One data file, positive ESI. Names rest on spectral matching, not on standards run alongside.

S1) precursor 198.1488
198.1489 / 100 [C11H20NO2+ (precursor)], 123.0805 / 93 [C8H11O+ loss of C3H9NO], 121.1012 / 47 [C9H13+ loss of C2H7NO2], 101.0598 / 46 [C5H9O2+ loss of C6H11N], 141.0910 / 39 [C8H13O2+ loss of C3H7N], 98.0965 / 38 [C6H12N+], 122.0965 / 29 [C8H12N+ loss of C3H8O2], 174.9857 / 15, 144.9661 / 11, 126.9556 / 11, 99.0804 / 10 [C6H11O+ loss of C5H9NO], 115.9641 / 10, 180.1383 / 6 [C11H18NO+ loss of H2O], 133.9746 / 6
Identity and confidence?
The ion is C11H20NO2+. RT 57 s.

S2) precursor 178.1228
178.1231 / 100 [C11H16NO+ (precursor)], 119.0493 / 36 [C8H7O+ loss of C3H9N], 91.0543 / 12 [C7H7+ loss of C4H9NO], 150.0274 / 3, 121.0887 / 1, 150.0153 / 1, 160.1129 / 1, 136.0760 / 1
Annotation?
The ion is C11H16NO+. RT 119 s.
Structure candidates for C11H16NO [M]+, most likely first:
- trimethyl(phenacyl)azanium, C[N+](C)(C)CC(=O)c1ccccc1 (0.31)
- something else (0.69)

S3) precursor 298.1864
253.1289 / 100 [C10H21O7+ loss of C2H7N], 103.0392 / 77 [C4H7O3+], 207.1230 / 52 [C9H19O5+ loss of C3H9NO2], 133.0863 / 50 [C6H13O3+], 89.0599 / 44 [C4H9O2+], 131.0707 / 33 [C6H11O3+], 200.1286 / 28 [C10H18NO3+ loss of C2H10O4], 232.9280 / 27, 121.0861 / 26 [C5H13O3+], 235.1179 / 24 [C10H19O6+ loss of C2H9NO], 87.0442 / 19 [C4H7O2+], 147.0654 / 19 [C6H11O4+], 250.9385 / 19, 136.0620 / 16
Identity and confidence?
The ion is C12H28NO7+. Likely class: Carboxylic acids and derivatives. RT 149 s.

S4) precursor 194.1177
194.1178 / 100 [C11H16NO2+ (precursor)], 135.0442 / 52 [C8H7O2+ loss of C3H9N], 107.0492 / 4 [C7H7O+ loss of C4H9NO], 147.1171 / 2, 170.9733 / 2, 141.9701 / 1, 176.1072 / 1
What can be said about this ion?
The ion is C11H16NO2+. RT 120 s.

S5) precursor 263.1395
263.1395 / 100 [C14H19N2O3+ (precursor)], 218.1181 / 21 [C13H16NO2+ loss of CH3NO], 203.1066 / 9 [C13H15O2+ loss of CH4N2O], 201.0910 / 5 [C13H13O2+ loss of CH6N2O], 161.0597 / 5 [C10H9O2+], 180.0883 / 3, 245.1658 / 3, 245.1286 / 3 [C14H17N2O2+ loss of H2O], 246.1126 / 2 [C14H16NO3+ loss of NH3], 190.1229 / 2 [C12H16NO+ loss of C2H3NO2], 229.0860 / 1, 122.0971 / 1 [C8H12N+], 84.0812 / 1 [C5H10N+], 175.1120 / 1 [C12H15O+ loss of C2H4N2O2]
Identity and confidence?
The ion is C14H19N2O3+. RT 146 s.

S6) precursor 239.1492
89.0599 / 100 [C4H9O2+], 133.0861 / 43 [C6H13O3+], 239.1468 / 13 [C10H23O6+ (precursor)], 177.1123 / 4, 151.0963 / 3, 87.0443 / 2, 159.0923 / 2
What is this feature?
The ion is C10H23O6+. Likely class: Organooxygen compounds. May be an in-source fragment. RT 145 s.

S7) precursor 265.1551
265.1549 / 100 [C14H21N2O3+ (precursor)], 248.1283 / 91 [C14H18NO3+ loss of NH3], 247.1447 / 60 [C14H19N2O2+ loss of H2O], 206.1178 / 46 [C12H16NO2+ loss of C2H5NO], 136.0759 / 41 [C8H10NO+], 205.1339 / 41 [C12H17N2O+ loss of C2H4O2], 230.1182 / 30 [C14H16NO2+ loss of H2O + NH3], 190.0867 / 12 [C11H12NO2+ loss of C3H9NO], 178.0861 / 11 [C10H12NO2+ loss of C4H9NO], 212.1075 / 10 [C14H14NO+ loss of 2 H2O + NH3], 188.1068 / 9 [C12H14NO+ loss of C2H7NO2], 229.1330 / 9 [C14H17N2O+ loss of 2 H2O], 86.0965 / 7 [C5H12N+], 202.0862 / 7 [C12H12NO2+ loss of C2H9NO]
Best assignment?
The ion is C14H21N2O3+. RT 168 s.

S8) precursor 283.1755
89.0599 / 100 [C4H9O2+], 133.0861 / 42 [C6H13O3+], 283.1716 / 13, 177.1127 / 9 [C8H17O4+], 265.1196 / 3, 239.1526 / 3, 87.0443 / 3 [C4H7O2+], 166.0983 / 2, 177.1261 / 2, 107.0701 / 2
Identity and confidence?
[M+H]+, C12H26O7, OCCOCCOCCOCCOCCOCCO, Hexaethylene glycol [level 2]. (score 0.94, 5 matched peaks). RT 175 s.

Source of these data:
Source given for the study: environmental samples
Acquired on: Q Exactive
This injection: method: C18 reverse phase, Q Exactive, positive ESI; extract: solid phase extraction (PPL), methanol; material: dissolved organic matter from seawater (PPL extract)
Dataset: Lab ETNP 2017 and 2018
Repository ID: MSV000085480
